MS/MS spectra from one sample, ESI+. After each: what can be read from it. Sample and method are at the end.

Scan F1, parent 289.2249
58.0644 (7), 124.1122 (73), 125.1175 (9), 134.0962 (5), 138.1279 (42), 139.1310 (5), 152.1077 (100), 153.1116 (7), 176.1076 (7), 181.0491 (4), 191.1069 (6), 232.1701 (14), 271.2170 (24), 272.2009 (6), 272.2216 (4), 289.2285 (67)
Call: C18H29N2O+; most likely C18H28N2O as [M+H]+. No structure assigned. Elutes at 15.2 min.
Assigned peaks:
  58.0644 = C3H8N+
  124.1122 = C8H14N+
  134.0962 = C9H12N+
  138.1279 = C9H16N+
  152.1077 = C9H14NO+
  176.1076 = C11H14NO+
  232.1701 = C15H22NO+ (C3H7N lost)
  271.2170 = C18H27N2+ (H2O lost)
  272.2009 = C18H26NO+ (NH3 lost)
  289.2285 = precursor

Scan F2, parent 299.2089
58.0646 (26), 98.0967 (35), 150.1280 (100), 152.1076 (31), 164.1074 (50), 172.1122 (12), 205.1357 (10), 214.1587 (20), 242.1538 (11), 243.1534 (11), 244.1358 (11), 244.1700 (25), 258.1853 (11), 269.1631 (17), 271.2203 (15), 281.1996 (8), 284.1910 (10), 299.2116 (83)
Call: The ion is best explained as C19H27N2O+. Elutes at 14.0 min.
Assigned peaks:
  58.0646 = C3H8N+
  98.0967 = C6H12N+
  150.1280 = C10H16N+
  152.1076 = C9H14NO+
  164.1074 = C10H14NO+
  172.1122 = C12H14N+
  214.1587 = C15H20N+ (C4H7NO lost)
  242.1538 = C16H20NO+ (C3H7N lost)
  244.1700 = C16H22NO+ (C3H5N lost)
  258.1853 = C17H24NO+ (C2H3N lost)
  299.2116 = precursor

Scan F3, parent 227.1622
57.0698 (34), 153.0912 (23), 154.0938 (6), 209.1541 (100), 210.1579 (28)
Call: C13H23O3+; most likely C13H22O3 as [M+H]+. No structure assigned. Elutes at 17.5 min.
Assigned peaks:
  57.0698 = C4H9+
  153.0912 = C9H13O2+ (C4H10O lost)
  209.1541 = C13H21O2+ (H2O lost)

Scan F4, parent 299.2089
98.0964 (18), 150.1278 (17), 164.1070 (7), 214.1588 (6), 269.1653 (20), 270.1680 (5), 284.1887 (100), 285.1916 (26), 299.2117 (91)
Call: Level 4: C19H26N2O | [M+H]+. Elutes at 15.8 min.
Assigned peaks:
  98.0964 = C6H12N+
  150.1278 = C10H16N+
  164.1070 = C10H14NO+
  214.1588 = C15H20N+ (C4H7NO lost)
  269.1653 = C17H21N2O+ (C2H6 lost)
  284.1887 = C18H24N2O+•
  299.2117 = precursor

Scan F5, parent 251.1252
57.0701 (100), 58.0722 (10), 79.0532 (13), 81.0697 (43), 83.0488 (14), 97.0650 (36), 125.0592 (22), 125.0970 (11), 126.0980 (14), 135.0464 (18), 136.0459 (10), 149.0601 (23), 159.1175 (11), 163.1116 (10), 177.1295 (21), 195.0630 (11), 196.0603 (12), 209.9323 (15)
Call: Ion formula C14H19O4+; adduct and structure open. Elutes at 23.0 min.
Structure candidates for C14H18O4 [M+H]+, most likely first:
  0.13 C=CC1(C)COC(=O)C12OC(C(C)CC)=CC2=O
  0.87 not listed
Assigned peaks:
  57.0701 = C4H9+
  81.0697 = C6H9+
  83.0488 = C5H7O+
  97.0650 = C6H9O+
  125.0592 = C7H9O2+
  125.0970 = C8H13O+
  149.0601 = C9H9O2+
  159.1175 = C12H15+ (C2H4O4 lost)
  163.1116 = C11H15O+ (C3H4O3 lost)

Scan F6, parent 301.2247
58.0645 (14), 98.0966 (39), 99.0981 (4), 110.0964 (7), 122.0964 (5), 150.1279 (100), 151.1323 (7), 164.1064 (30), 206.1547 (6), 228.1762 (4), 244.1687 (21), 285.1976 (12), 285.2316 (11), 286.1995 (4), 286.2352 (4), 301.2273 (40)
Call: Ion formula probably C19H29N2O+. Elutes at 14.9 min.
Assigned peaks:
  58.0645 = C3H8N+
  98.0966 = C6H12N+
  110.0964 = C7H12N+
  122.0964 = C8H12N+
  150.1279 = C10H16N+
  164.1064 = C10H14NO+
  206.1547 = C13H20NO+ (C6H9N lost)
  244.1687 = C16H22NO+ (C3H7N lost)
  285.1976 = C18H25N2O+ (CH4 lost)
  301.2273 = precursor

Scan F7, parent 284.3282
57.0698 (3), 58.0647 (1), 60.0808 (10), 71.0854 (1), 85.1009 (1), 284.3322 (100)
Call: C19H42N+; most likely C19H42N as [M]+. No structure assigned. Class: Organonitrogen compounds. Elutes at 24.6 min.
Structure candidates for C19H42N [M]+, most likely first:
  0.18 cetrimonium, CCCCCCCCCCCCCCCC[N+](C)(C)C
  0.82 not listed
Assigned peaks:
  57.0698 = C4H9+
  58.0647 = C3H8N+
  60.0808 = C3H10N+
  71.0854 = C5H11+
  85.1009 = C6H13+
  284.3322 = precursor

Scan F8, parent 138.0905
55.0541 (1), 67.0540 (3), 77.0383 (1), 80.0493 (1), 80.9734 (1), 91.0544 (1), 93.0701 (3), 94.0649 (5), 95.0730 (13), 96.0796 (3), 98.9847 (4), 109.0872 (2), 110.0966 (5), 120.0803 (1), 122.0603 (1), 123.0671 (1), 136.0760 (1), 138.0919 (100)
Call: Ion formula C8H12NO+; adduct and structure open. Class: Pyridines and derivatives. Elutes at 17.0 min.
Assigned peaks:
  55.0541 = C4H7+ (C4H5NO lost)
  67.0540 = C5H7+ (C3H5NO lost)
  77.0383 = C6H5+ (C2H7NO lost)
  80.0493 = C5H6N+ (C3H6O lost)
  91.0544 = C7H7+ (CH5NO lost)
  93.0701 = C7H9+ (CH3NO lost)
  94.0649 = C6H8N+ (C2H4O lost)
  110.0966 = C7H12N+ (CO lost)
  120.0803 = C8H10N+ (H2O lost)
  122.0603 = C7H8NO+ (CH4 lost)
  123.0671 = C7H9NO+•
  138.0919 = precursor

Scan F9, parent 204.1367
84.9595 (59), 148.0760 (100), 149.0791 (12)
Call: Ion formula C13H18NO+; adduct and structure open. Elutes at 15.0 min.
Assigned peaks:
  148.0760 = C9H10NO+ (C4H8 lost)

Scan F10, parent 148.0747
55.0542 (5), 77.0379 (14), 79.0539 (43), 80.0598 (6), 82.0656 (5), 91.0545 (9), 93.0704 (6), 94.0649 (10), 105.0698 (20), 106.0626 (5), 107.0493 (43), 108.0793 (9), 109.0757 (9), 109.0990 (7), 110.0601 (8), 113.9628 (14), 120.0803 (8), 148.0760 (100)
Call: Ion formula C9H10NO+; adduct and structure open. Elutes at 15.0 min.
Assigned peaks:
  55.0542 = C4H7+ (C5H3NO lost)
  77.0379 = C6H5+ (C3H5NO lost)
  79.0539 = C6H7+ (C3H3NO lost)
  82.0656 = C5H8N+ (C4H2O lost)
  91.0545 = C7H7+ (C2H3NO lost)
  93.0704 = C7H9+ (C2HNO lost)
  94.0649 = C6H8N+ (C3H2O lost)
  105.0698 = C8H9+ (HNCO lost)
  107.0493 = C7H7O+ (C2H3N lost)
  110.0601 = C6H8NO+ (C3H2 lost)
  120.0803 = C8H10N+ (CO lost)
  148.0760 = precursor

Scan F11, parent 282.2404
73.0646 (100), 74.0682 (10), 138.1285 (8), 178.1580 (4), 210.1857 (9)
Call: Ion formula C17H32NO2+; adduct and structure open. Elutes at 14.3 min.
Assigned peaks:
  73.0646 = C4H9O+
  138.1285 = C9H16N+
  210.1857 = C13H24NO+ (C4H8O lost)

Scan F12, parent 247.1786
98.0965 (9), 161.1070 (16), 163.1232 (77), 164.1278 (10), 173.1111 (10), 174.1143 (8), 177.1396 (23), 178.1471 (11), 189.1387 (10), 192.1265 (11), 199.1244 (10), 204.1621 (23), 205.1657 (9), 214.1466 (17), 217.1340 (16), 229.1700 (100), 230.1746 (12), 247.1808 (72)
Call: C15H23N2O+; most likely C15H22N2O as [M+H]+. No structure assigned. Elutes at 14.4 min.
Assigned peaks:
  98.0965 = C6H12N+
  161.1070 = C10H13N2+ (C5H10O lost)
  163.1232 = C10H15N2+ (C5H8O lost)
  177.1396 = C11H17N2+ (C4H6O lost)
  178.1471 = C11H18N2+•
  189.1387 = C12H17N2+ (C3H6O lost)
  192.1265 = C11H16N2O+•
  204.1621 = C13H20N2+•
  214.1466 = C14H18N2+•
  217.1340 = C13H17N2O+ (C2H6 lost)
  229.1700 = C15H21N2+ (H2O lost)
  247.1808 = precursor

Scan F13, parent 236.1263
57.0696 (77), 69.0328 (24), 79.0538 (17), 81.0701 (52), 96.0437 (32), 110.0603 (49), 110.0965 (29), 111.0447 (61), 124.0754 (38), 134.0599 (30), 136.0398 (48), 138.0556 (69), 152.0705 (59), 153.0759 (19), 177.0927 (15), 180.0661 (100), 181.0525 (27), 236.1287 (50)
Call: C13H18NO3+; most likely C13H17NO3 as [M+H]+. No structure assigned. Elutes at 14.8 min.
Assigned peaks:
  57.0696 = C4H9+
  69.0328 = C4H5O+
  79.0538 = C6H7+
  81.0701 = C6H9+
  96.0437 = C5H6NO+
  110.0603 = C6H8NO+
  110.0965 = C7H12N+
  111.0447 = C6H7O2+
  124.0754 = C7H10NO+
  134.0599 = C8H8NO+
  136.0398 = C7H6NO2+
  138.0556 = C7H8NO2+ (C6H10O lost)
  152.0705 = C8H10NO2+ (C5H8O lost)
  180.0661 = C9H10NO3+ (C4H8 lost)
  236.1287 = precursor

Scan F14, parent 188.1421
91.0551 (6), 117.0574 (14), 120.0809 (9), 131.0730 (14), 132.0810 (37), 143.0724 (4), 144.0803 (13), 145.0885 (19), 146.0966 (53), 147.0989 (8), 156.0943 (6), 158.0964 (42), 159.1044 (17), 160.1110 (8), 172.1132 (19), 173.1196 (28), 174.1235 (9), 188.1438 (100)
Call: C13H18N+; most likely C13H17N as [M+H]+. No structure assigned. Elutes at 24.7 min.
Assigned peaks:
  91.0551 = C7H7+ (C6H11N lost)
  117.0574 = C8H7N+•
  120.0809 = C8H10N+ (C5H8 lost)
  131.0730 = C9H9N+•
  132.0810 = C9H10N+ (C4H8 lost)
  144.0803 = C10H10N+ (C3H8 lost)
  145.0885 = C10H11N+•
  146.0966 = C10H12N+ (C3H6 lost)
  156.0943 = C12H12+•
  158.0964 = C11H12N+ (C2H6 lost)
  159.1044 = C11H13N+•
  173.1196 = C12H15N+•
  188.1438 = precursor

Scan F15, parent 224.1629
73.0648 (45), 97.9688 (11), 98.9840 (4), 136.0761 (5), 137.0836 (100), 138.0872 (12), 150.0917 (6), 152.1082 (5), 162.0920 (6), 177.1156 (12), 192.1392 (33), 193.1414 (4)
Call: C13H22NO2+; most likely C13H21NO2 as [M+H]+. No structure assigned. Elutes at 16.9 min.
Assigned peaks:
  73.0648 = C4H9O+
  136.0761 = C8H10NO+ (C5H12O lost)
  137.0836 = C8H11NO+•
  150.0917 = C9H12NO+ (C4H10O lost)
  162.0920 = C10H12NO+ (C3H10O lost)
  177.1156 = C11H15NO+•
  192.1392 = C12H18NO+ (CH4O lost)

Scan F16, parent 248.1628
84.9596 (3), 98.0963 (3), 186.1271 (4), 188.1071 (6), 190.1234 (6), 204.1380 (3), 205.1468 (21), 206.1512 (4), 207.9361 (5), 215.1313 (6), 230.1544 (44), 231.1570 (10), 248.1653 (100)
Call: C15H22NO2+; most likely C15H21NO2 as [M+H]+. No structure assigned. Elutes at 15.2 min.
Assigned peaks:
  98.0963 = C6H12N+
  186.1271 = C13H16N+ (C2H6O2 lost)
  188.1071 = C12H14NO+ (C3H8O lost)
  190.1234 = C12H16NO+ (C3H6O lost)
  204.1380 = C13H18NO+ (C2H4O lost)
  205.1468 = C13H19NO+•
  215.1313 = C14H17NO+•
  230.1544 = C15H20NO+ (H2O lost)
  248.1653 = precursor

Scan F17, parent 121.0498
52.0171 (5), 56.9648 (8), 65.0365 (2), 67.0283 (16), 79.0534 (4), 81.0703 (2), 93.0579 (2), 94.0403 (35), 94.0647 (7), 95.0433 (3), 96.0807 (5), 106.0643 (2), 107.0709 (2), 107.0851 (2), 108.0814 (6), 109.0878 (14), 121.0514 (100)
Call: C5H5N4+; most likely C5H4N4 as [M+H]+. No structure assigned. Elutes at 16.4 min.
Structure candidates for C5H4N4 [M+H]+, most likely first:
  0.19 Purine, c1ncc2nc[nH]c2n1
  0.06 1H-pyrrolo[2,3-d]imidazol-5-imine, N=C1C=c2[nH]cnc2=N1
  0.04 2-(1H-azirin-2-yl)-1,3,5-triazine, C1=C(c2ncncn2)N1
  0.04 2,4,7,8-tetrazabicyclo[4.2.1]nona-1(8),2,4,6(9)-tetraene, C1=NC=Nc2cc1[nH]n2
  0.67 not listed
Assigned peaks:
  67.0283 = C3H3N2+ (C2H2N2 lost)
  94.0403 = C4H4N3+ (HCN lost)
  121.0514 = precursor

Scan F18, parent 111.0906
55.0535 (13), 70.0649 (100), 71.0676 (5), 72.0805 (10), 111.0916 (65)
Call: Ion formula C6H11N2+; adduct and structure open. Elutes at 24.4 min.
Assigned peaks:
  55.0535 = C4H7+ (C2H4N2 lost)
  70.0649 = C4H8N+ (C2H3N lost)
  72.0805 = C4H10N+ (C2HN lost)
  111.0916 = precursor

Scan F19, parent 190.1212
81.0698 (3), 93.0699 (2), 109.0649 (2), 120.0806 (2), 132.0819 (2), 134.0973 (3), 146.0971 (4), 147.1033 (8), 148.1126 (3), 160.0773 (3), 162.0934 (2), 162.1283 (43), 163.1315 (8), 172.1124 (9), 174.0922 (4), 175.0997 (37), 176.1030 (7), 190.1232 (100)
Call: Ion formula C12H16NO+; adduct and structure open. Elutes at 17.0 min.
Assigned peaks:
  81.0698 = C6H9+
  93.0699 = C7H9+ (C5H7NO lost)
  109.0649 = C7H9O+ (C5H7N lost)
  120.0806 = C8H10N+ (C4H6O lost)
  134.0973 = C9H12N+ (C3H4O lost)
  146.0971 = C10H12N+ (C2H4O lost)
  148.1126 = C10H14N+ (C2H2O lost)
  162.1283 = C11H16N+ (CO lost)
  172.1124 = C12H14N+ (H2O lost)
  174.0922 = C11H12NO+ (CH4 lost)
  175.0997 = C11H13NO+•
  190.1232 = precursor

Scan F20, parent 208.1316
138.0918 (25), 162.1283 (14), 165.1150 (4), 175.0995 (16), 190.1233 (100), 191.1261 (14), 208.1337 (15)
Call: Ion formula C12H18NO2+; adduct and structure open. Elutes at 17.0 min.
Assigned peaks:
  138.0918 = C8H12NO+ (C4H6O lost)
  162.1283 = C11H16N+ (CH2O2 lost)
  175.0995 = C11H13NO+•
  190.1233 = C12H16NO+ (H2O lost)
  208.1337 = precursor

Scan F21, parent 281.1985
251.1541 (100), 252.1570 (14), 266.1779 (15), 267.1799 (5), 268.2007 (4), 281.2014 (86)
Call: Ion formula C19H25N2+; adduct and structure open. Elutes at 17.4 min.
Assigned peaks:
  251.1541 = C17H19N2+ (C2H6 lost)
  266.1779 = C18H22N2+•
  281.2014 = precursor

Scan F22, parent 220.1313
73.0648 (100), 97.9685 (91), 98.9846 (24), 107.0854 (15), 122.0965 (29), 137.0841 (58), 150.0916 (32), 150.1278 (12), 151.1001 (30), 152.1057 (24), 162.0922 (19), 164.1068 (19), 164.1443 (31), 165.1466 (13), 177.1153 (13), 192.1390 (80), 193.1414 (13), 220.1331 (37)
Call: Ion formula C13H18NO2+; adduct and structure open. Elutes at 16.8 min.
Assigned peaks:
  73.0648 = C4H9O+
  107.0854 = C8H11+
  122.0965 = C8H12N+ (C5H6O2 lost)
  137.0841 = C8H11NO+•
  150.0916 = C9H12NO+ (C4H6O lost)
  150.1278 = C10H16N+ (C3H2O2 lost)
  151.1001 = C9H13NO+•
  162.0922 = C10H12NO+ (C3H6O lost)
  164.1068 = C10H14NO+ (C3H4O lost)
  164.1443 = C11H18N+ (C2O2 lost)
  177.1153 = C11H15NO+•
  192.1390 = C12H18NO+ (CO lost)
  220.1331 = precursor

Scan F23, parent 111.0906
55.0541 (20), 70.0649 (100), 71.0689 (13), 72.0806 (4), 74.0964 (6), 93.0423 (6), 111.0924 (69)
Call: Ion formula C6H11N2+; adduct and structure open. Elutes at 23.8 min.
Assigned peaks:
  55.0541 = C4H7+ (C2H4N2 lost)
  70.0649 = C4H8N+ (C2H3N lost)
  72.0806 = C4H10N+ (C2HN lost)
  111.0924 = precursor

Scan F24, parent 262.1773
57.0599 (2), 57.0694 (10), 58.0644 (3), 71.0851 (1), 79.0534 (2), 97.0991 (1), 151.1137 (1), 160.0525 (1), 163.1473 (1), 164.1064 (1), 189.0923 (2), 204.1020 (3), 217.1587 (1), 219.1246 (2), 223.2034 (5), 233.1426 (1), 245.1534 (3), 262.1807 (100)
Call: Ion formula C16H24NO2+; adduct and structure open. Elutes at 29.4 min.
Assigned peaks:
  57.0694 = C4H9+
  58.0644 = C3H8N+
  71.0851 = C5H11+
  79.0534 = C6H7+
  160.0525 = C10H8O2+•
  163.1473 = C12H19+ (C4H5NO2 lost)
  164.1064 = C10H14NO+ (C6H10O lost)
  204.1020 = C12H14NO2+ (C4H10 lost)
  217.1587 = C15H21O+ (CH3NO lost)
  219.1246 = C13H17NO2+•
  245.1534 = C16H21O2+ (NH3 lost)
  262.1807 = precursor

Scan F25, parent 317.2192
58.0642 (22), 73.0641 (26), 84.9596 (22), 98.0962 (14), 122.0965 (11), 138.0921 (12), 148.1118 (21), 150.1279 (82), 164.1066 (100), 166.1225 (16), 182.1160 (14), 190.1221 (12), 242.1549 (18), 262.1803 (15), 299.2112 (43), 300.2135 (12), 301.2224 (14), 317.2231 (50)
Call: Level 4: C19H28N2O2 | [M+H]+. Elutes at 15.0 min.
Assigned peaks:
  58.0642 = C3H8N+
  73.0641 = C4H9O+
  98.0962 = C6H12N+
  122.0965 = C8H12N+
  138.0921 = C8H12NO+
  148.1118 = C10H14N+
  150.1279 = C10H16N+
  164.1066 = C10H14NO+
  166.1225 = C10H16NO+
  190.1221 = C12H16NO+
  242.1549 = C16H20NO+ (C3H9NO lost)
  262.1803 = C16H24NO2+ (C3H5N lost)
  299.2112 = C19H27N2O+ (H2O lost)
  317.2231 = precursor

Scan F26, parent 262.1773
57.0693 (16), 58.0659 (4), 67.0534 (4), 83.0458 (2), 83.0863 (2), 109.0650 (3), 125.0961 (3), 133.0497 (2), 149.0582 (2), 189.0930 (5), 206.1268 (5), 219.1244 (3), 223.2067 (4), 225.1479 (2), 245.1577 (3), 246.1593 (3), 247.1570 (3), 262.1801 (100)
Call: Ion formula C16H24NO2+; adduct and structure open. Elutes at 28.9 min.
Assigned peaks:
  57.0693 = C4H9+
  58.0659 = C3H8N+
  67.0534 = C5H7+
  83.0863 = C6H11+
  109.0650 = C7H9O+
  125.0961 = C8H13O+
  219.1244 = C13H17NO2+•
  247.1570 = C15H21NO2+•
  262.1801 = precursor

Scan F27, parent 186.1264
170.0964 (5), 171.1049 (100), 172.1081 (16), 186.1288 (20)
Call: Ion formula C13H16N+; adduct and structure open. Elutes at 18.4 min.
Assigned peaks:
  170.0964 = C12H12N+ (CH4 lost)
  171.1049 = C12H13N+•
  186.1288 = precursor

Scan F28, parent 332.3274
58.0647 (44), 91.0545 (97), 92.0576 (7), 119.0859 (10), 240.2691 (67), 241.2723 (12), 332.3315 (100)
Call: Benzyl-dimethyl-tetradecylammonium, CCCCCCCCCCCCCC[N+](C)(C)Cc1ccccc1 or a close isomer (C23H42N, [M]+). Class: Benzene and substituted derivatives. Elutes at 24.4 min.
Structure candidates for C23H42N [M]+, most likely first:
  0.97 Benzyl-dimethyl-tetradecylammonium, CCCCCCCCCCCCCC[N+](C)(C)Cc1ccccc1
  0.03 not listed
Assigned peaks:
  58.0647 = C3H8N+
  91.0545 = C7H7+
  119.0859 = C9H11+
  240.2691 = C16H34N+ (C7H8 lost)
  332.3315 = precursor

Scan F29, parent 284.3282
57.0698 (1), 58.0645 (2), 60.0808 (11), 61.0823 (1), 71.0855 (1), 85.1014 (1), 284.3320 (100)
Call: C19H42N+; most likely C19H42N as [M]+. No structure assigned. Class: Organonitrogen compounds. Elutes at 25.0 min.
Structure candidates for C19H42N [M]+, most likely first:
  0.18 cetrimonium, CCCCCCCCCCCCCCCC[N+](C)(C)C
  0.82 not listed
Assigned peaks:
  57.0698 = C4H9+
  58.0645 = C3H8N+
  60.0808 = C3H10N+
  71.0855 = C5H11+
  85.1014 = C6H13+
  284.3320 = precursor

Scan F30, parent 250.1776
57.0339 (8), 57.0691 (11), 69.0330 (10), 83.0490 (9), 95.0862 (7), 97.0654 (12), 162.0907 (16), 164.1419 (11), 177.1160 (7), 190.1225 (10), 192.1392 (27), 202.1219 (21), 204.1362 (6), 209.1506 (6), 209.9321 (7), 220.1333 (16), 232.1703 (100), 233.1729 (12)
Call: C15H24NO2+; most likely C15H23NO2 as [M+H]+. No structure assigned. Elutes at 18.8 min.
Assigned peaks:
  57.0339 = C3H5O+
  57.0691 = C4H9+
  69.0330 = C4H5O+
  83.0490 = C5H7O+
  95.0862 = C7H11+
  97.0654 = C6H9O+
  162.0907 = C10H12NO+ (C5H12O lost)
  190.1225 = C12H16NO+ (C3H8O lost)
  192.1392 = C12H18NO+ (C3H6O lost)
  202.1219 = C13H16NO+ (C2H8O lost)
  220.1333 = C13H18NO2+ (C2H6 lost)
  232.1703 = C15H22NO+ (H2O lost)

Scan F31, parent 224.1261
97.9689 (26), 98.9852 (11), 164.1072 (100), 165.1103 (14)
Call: Ion formula C12H18NO3+; adduct and structure open. Elutes at 18.5 min.
Assigned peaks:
  164.1072 = C10H14NO+ (C2H4O2 lost)

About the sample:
Sample origin: Streptomyces sp.
Sample: material: mycelium; strain: CBMAI 2043
Title: Endophytic Streptomyces sp. CBMAI 2043
